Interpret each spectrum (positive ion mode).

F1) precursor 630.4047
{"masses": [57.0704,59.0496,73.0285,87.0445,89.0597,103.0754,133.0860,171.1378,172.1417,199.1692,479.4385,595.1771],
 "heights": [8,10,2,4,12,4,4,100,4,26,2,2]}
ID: Likely formula C29H56O13 ([M+NH4]+, ion C29H60NO13+). Elutes at 5.9 min.
Chance of each structure for C29H56O13 [M+NH4]+: 42% CCCCCCCC(=O)OCCOCCOCCOCCOCCOCCOCCOCCOCCOCCC(=O)O; 14% CCCCCCCC(=O)OCCOCCOCCOCCOCCOCCOCCOCCOCCOCC(=O)OC; 8% CCCCC(CC)C(=O)OCCOCCOCCOCCOCCOCCOCCOCCOCCOCCC(=O)O; 36% other
Peak formulas, by exact mass: 199.1692 = C12H23O2+; 171.1378 = C10H19O2+; 103.0754 = C5H11O2+; 89.0597 = C4H9O2+; 59.0496 = C3H7O+; 57.0704 = C4H9+

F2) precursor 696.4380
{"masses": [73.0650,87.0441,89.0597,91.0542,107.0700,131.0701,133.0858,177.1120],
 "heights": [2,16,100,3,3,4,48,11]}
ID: [M+NH4]+ of C30H62O16: HO-PEG15-OH, OCCOCCOCCOCCOCCOCCOCCOCCOCCOCCOCCOCCOCCOCCOCCO, or an isomer much like it. Elutes at 5.9 min.
Chance of each structure for C30H62O16 [M+NH4]+: 45% HO-PEG15-OH, OCCOCCOCCOCCOCCOCCOCCOCCOCCOCCOCCOCCOCCOCCOCCO; 55% other
Peak formulas, by exact mass: 177.1120 = C8H17O4+; 131.0701 = C6H11O3+; 89.0597 = C4H9O2+; 87.0441 = C4H7O2+

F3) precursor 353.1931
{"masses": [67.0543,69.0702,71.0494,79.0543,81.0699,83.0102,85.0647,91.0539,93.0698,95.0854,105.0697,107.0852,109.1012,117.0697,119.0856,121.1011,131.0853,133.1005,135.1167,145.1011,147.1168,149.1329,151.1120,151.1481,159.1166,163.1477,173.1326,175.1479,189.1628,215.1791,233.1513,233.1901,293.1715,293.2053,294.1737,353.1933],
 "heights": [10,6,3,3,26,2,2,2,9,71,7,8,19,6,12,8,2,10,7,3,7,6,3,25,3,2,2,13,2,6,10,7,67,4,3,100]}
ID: Likely formula C17H30O6 ([M+Na]+, ion C17H30NaO6+). Elutes at 6.0 min.
Peak formulas, by exact mass: 353.1933 = C17H30NaO6+ precursor; 293.1715 = C15H26NaO4+ (C2H4O2 lost); 233.1901 = C16H25O+ (CH5NaO5 lost); 233.1513 = C13H22NaO2+ (C4H8O4 lost); 215.1791 = C16H23+ (CH7NaO6 lost); 175.1479 = C13H19+ (C4H11NaO6 lost); 159.1166 = C12H15+ (C5H15NaO6 lost); 151.1481 = C11H19+; 151.1120 = C10H15O+; 149.1329 = C11H17+; 147.1168 = C11H15+; 145.1011 = C11H13+; 135.1167 = C10H15+; 121.1011 = C9H13+; 119.0856 = C9H11+; 117.0697 = C9H9+; 109.1012 = C8H13+; 107.0852 = C8H11+; 105.0697 = C8H9+; 95.0854 = C7H11+; 93.0698 = C7H9+; 81.0699 = C6H9+; 79.0543 = C6H7+; 71.0494 = C4H7O+; 69.0702 = C5H9+; 67.0543 = C5H7+

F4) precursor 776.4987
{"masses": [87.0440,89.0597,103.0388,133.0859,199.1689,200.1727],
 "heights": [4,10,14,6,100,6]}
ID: Likely formula C36H70O16 ([M+NH4]+, ion C36H74NO16+). Elutes at 6.0 min.
Chance of each structure for C36H70O16 [M+NH4]+: 45% CCCCCCCCCC(=O)OCCOCCOCCOCCOCCOCCOCCOCCOCCOCCOCCOCCOCC(=O)O; 5% CCCCCCCCCC(=O)OCCOC(=O)COCCOCCOCCOCCOCCOCCOCCOCCOCCOCCOCCO (in silico); 50% other
Peak formulas, by exact mass: 199.1689 = C12H23O2+; 103.0388 = C4H7O3+; 89.0597 = C4H9O2+

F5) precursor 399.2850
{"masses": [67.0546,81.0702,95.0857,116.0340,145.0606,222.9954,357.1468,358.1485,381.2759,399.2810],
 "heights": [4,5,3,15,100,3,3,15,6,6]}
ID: Ion formula C21H39N2O5+; adduct and structure open. Elutes at 6.1 min.
Peak formulas, by exact mass: 399.2810 = C21H39N2O5+ precursor; 381.2759 = C21H37N2O4+ (H2O lost); 145.0606 = C5H9N2O3+; 116.0340 = C4H6NO3+; 81.0702 = C6H9+

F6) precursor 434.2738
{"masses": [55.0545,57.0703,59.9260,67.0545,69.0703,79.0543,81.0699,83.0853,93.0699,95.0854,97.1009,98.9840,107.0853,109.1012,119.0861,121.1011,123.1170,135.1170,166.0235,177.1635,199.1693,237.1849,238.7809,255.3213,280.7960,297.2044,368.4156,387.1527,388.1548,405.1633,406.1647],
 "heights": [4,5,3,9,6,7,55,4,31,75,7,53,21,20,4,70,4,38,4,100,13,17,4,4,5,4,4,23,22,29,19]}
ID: Likely formula C21H36O8 ([M+NH4]+, ion C21H40NO8+). Elutes at 6.1 min.
Peak formulas, by exact mass: 237.1849 = C15H25O2+ (C6H15NO6 lost); 199.1693 = C12H23O2+; 177.1635 = C13H21+; 135.1170 = C10H15+; 121.1011 = C9H13+; 109.1012 = C8H13+; 107.0853 = C8H11+; 97.1009 = C7H13+; 95.0854 = C7H11+; 93.0699 = C7H9+; 83.0853 = C6H11+; 81.0699 = C6H9+; 79.0543 = C6H7+; 69.0703 = C5H9+; 67.0545 = C5H7+; 57.0703 = C4H9+

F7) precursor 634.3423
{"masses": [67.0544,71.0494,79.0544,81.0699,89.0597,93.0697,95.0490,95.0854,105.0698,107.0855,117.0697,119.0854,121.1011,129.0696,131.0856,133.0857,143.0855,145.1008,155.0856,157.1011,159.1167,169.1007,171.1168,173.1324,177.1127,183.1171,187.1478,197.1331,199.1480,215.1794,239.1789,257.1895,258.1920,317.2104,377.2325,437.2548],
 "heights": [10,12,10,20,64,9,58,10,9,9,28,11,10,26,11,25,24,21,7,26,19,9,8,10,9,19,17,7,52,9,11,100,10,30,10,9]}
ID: Likely formula C30H48O13 ([M+NH4]+, ion C30H52NO13+). Elutes at 6.1 min.
Peak formulas, by exact mass: 437.2548 = C24H37O7+ (C6H15NO6 lost); 377.2325 = C22H33O5+; 317.2104 = C20H29O3+; 257.1895 = C18H25O+; 239.1789 = C18H23+; 215.1794 = C16H23+; 199.1480 = C15H19+; 197.1331 = C15H17+; 187.1478 = C14H19+; 183.1171 = C14H15+; 177.1127 = C8H17O4+; 173.1324 = C13H17+; 171.1168 = C13H15+; 169.1007 = C13H13+; 159.1167 = C12H15+; 157.1011 = C12H13+; 155.0856 = C12H11+; 145.1008 = C11H13+; 143.0855 = C11H11+; 131.0856 = C10H11+; 129.0696 = C10H9+; 121.1011 = C9H13+; 119.0854 = C9H11+; 117.0697 = C9H9+; 107.0855 = C8H11+; 105.0698 = C8H9+; 95.0854 = C7H11+; 95.0490 = C6H7O+; 93.0697 = C7H9+; 89.0597 = C4H9O2+; 81.0699 = C6H9+; 79.0544 = C6H7+; 71.0494 = C4H7O+; 67.0544 = C5H7+

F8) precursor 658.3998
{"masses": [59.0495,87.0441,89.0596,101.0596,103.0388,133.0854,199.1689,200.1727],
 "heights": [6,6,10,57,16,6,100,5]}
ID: Likely formula C30H56O14 ([M+NH4]+, ion C30H60NO14+). Elutes at 6.1 min.
Peak formulas, by exact mass: 199.1689 = C12H23O2+; 103.0388 = C4H7O3+; 101.0596 = C5H9O2+; 89.0596 = C4H9O2+; 87.0441 = C4H7O2+; 59.0495 = C3H7O+

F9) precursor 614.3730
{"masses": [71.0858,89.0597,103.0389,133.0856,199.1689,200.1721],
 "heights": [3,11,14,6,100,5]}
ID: Likely formula C28H52O13 ([M+NH4]+, ion C28H56NO13+). Likely class: Carboxylic acids and derivatives. Elutes at 6.1 min.
Peak formulas, by exact mass: 199.1689 = C12H23O2+; 103.0389 = C4H7O3+; 89.0597 = C4H9O2+

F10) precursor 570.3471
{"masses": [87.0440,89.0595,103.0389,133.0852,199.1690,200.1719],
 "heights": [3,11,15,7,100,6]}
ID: Likely formula C26H48O12 ([M+NH4]+, ion C26H52NO12+). Elutes at 6.1 min.
Peak formulas, by exact mass: 199.1690 = C12H23O2+; 103.0389 = C4H7O3+; 89.0595 = C4H9O2+

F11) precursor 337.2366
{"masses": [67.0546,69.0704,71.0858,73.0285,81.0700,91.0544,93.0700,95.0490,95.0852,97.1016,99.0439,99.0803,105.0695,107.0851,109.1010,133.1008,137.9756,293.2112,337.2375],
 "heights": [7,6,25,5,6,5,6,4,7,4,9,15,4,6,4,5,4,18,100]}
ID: Ion formula C20H33O4+; adduct and structure open. Elutes at 6.1 min.
Peak formulas, by exact mass: 337.2375 = C20H33O4+ precursor; 293.2112 = C18H29O3+ (C2H4O lost); 109.1010 = C8H13+; 107.0851 = C8H11+; 105.0695 = C8H9+; 99.0803 = C6H11O+; 99.0439 = C5H7O2+; 97.1016 = C7H13+; 95.0852 = C7H11+; 95.0490 = C6H7O+; 93.0700 = C7H9+; 91.0544 = C7H7+; 81.0700 = C6H9+; 73.0285 = C3H5O2+; 71.0858 = C5H11+; 69.0704 = C5H9+; 67.0546 = C5H7+

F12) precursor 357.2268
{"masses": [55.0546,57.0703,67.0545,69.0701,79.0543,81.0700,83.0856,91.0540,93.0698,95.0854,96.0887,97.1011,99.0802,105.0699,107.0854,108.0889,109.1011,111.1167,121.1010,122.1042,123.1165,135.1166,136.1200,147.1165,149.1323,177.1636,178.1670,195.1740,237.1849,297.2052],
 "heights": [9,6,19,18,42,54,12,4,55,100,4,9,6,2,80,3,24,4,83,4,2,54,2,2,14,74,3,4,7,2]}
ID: Likely formula C19H32O6 ([M+H]+, ion C19H33O6+). Elutes at 6.2 min.
Peak formulas, by exact mass: 237.1849 = C15H25O2+ (C4H8O4 lost); 195.1740 = C13H23O+ (C6H10O5 lost); 177.1636 = C13H21+ (C6H12O6 lost); 149.1323 = C11H17+; 135.1166 = C10H15+; 121.1010 = C9H13+; 109.1011 = C8H13+; 107.0854 = C8H11+; 99.0802 = C6H11O+; 97.1011 = C7H13+; 95.0854 = C7H11+; 93.0698 = C7H9+; 83.0856 = C6H11+; 81.0700 = C6H9+; 79.0543 = C6H7+; 69.0701 = C5H9+; 67.0545 = C5H7+; 57.0703 = C4H9+; 55.0546 = C4H7+

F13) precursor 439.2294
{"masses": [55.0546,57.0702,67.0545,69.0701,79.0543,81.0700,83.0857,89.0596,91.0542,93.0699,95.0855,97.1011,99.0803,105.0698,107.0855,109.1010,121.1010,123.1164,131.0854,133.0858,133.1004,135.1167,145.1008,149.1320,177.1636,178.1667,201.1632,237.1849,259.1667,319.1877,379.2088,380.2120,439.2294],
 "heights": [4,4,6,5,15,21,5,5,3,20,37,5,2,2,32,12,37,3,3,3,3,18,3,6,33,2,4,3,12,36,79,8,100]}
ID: Likely formula C21H36O8 ([M+Na]+, ion C21H36NaO8+). Elutes at 6.2 min.
Peak formulas, by exact mass: 439.2294 = C21H36NaO8+ precursor; 379.2088 = C19H32NaO6+ (C2H4O2 lost); 319.1877 = C17H28NaO4+ (C4H8O4 lost); 259.1667 = C15H24NaO2+ (C6H12O6 lost); 201.1632 = C15H21+; 177.1636 = C13H21+; 149.1320 = C11H17+; 145.1008 = C11H13+; 135.1167 = C10H15+; 121.1010 = C9H13+; 109.1010 = C8H13+; 107.0855 = C8H11+; 97.1011 = C7H13+; 95.0855 = C7H11+; 93.0699 = C7H9+; 89.0596 = C4H9O2+; 83.0857 = C6H11+; 81.0700 = C6H9+; 79.0543 = C6H7+; 69.0701 = C5H9+; 67.0545 = C5H7+; 57.0702 = C4H9+; 55.0546 = C4H7+

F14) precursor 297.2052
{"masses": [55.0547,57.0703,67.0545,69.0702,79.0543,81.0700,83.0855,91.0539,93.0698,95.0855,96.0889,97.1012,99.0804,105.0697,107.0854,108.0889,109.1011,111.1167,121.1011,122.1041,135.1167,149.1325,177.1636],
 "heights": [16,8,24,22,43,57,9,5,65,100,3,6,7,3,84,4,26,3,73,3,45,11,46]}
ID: Formula only (level 4): C17H28O4, [M+H]+. Elutes at 6.2 min.
Peak formulas, by exact mass: 177.1636 = C13H21+ (C4H8O4 lost); 149.1325 = C11H17+ (C6H12O4 lost); 135.1167 = C10H15+ (C7H14O4 lost); 121.1011 = C9H13+ (C8H16O4 lost); 109.1011 = C8H13+ (C9H16O4 lost); 107.0854 = C8H11+ (C9H18O4 lost); 99.0804 = C6H11O+ (C11H18O3 lost); 97.1012 = C7H13+; 95.0855 = C7H11+; 93.0698 = C7H9+; 91.0539 = C7H7+; 83.0855 = C6H11+; 81.0700 = C6H9+; 79.0543 = C6H7+; 69.0702 = C5H9+; 67.0545 = C5H7+; 57.0703 = C4H9+; 55.0547 = C4H7+

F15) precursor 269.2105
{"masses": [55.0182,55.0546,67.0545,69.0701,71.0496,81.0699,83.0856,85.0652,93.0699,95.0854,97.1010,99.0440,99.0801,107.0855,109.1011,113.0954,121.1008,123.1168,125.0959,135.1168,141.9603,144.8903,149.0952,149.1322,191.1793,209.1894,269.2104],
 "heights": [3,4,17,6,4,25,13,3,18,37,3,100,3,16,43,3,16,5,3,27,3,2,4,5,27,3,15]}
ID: Ion formula C16H29O3+; adduct and structure open. Elutes at 6.2 min.
Peak formulas, by exact mass: 269.2104 = C16H29O3+ precursor; 191.1793 = C14H23+ (C2H6O3 lost); 149.1322 = C11H17+ (C5H12O3 lost); 135.1168 = C10H15+ (C6H14O3 lost); 123.1168 = C9H15+ (C7H14O3 lost); 121.1008 = C9H13+ (C7H16O3 lost); 109.1011 = C8H13+ (C8H16O3 lost); 107.0855 = C8H11+ (C8H18O3 lost); 99.0440 = C5H7O2+ (C11H22O lost); 95.0854 = C7H11+ (C9H18O3 lost); 93.0699 = C7H9+ (C9H20O3 lost); 83.0856 = C6H11+ (C10H18O3 lost); 81.0699 = C6H9+ (C10H20O3 lost); 69.0701 = C5H9+; 67.0545 = C5H7+

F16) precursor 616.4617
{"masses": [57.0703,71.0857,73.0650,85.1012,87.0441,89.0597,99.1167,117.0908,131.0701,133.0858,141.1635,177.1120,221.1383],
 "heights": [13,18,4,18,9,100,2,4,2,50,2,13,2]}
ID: Likely formula C30H62O11 ([M+NH4]+, ion C30H66NO11+). Elutes at 6.2 min.
Chance of each structure for C30H62O11 [M+NH4]+: 46% CCCCCCCCCCOCCOCCOCCOCCOCCOCCOCCOCCOCCOCCO; 54% other
Peak formulas, by exact mass: 177.1120 = C8H17O4+; 89.0597 = C4H9O2+; 87.0441 = C4H7O2+; 85.1012 = C6H13+; 73.0650 = C4H9O+; 71.0857 = C5H11+; 57.0703 = C4H9+

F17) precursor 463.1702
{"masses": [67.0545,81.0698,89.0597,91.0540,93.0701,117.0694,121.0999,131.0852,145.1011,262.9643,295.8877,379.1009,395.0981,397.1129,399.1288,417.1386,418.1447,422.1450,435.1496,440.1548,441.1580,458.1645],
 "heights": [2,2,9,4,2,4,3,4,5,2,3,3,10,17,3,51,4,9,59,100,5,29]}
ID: Unknown. Elutes at 6.3 min.

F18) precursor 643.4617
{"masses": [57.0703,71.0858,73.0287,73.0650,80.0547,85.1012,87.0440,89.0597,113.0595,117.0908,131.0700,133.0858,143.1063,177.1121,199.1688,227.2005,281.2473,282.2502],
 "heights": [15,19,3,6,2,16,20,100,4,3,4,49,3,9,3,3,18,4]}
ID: Ion formula C32H67O12+; adduct and structure open. Likely class: Organooxygen compounds. Elutes at 6.3 min.
Peak formulas, by exact mass: 281.2473 = C18H33O2+; 177.1121 = C8H17O4+; 89.0597 = C4H9O2+; 87.0440 = C4H7O2+; 85.1012 = C6H13+; 73.0650 = C4H9O+; 71.0858 = C5H11+; 57.0703 = C4H9+

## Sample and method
Species: Homo sapiens
Mass spectrometer: Q Exactive
Time: visit 2
Extract: ethanol-water (9:1)
Treatment: baseline (normal sleep)
Method: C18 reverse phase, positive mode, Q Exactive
Material: stool
Dataset: ONR Primary - Stool
MassIVE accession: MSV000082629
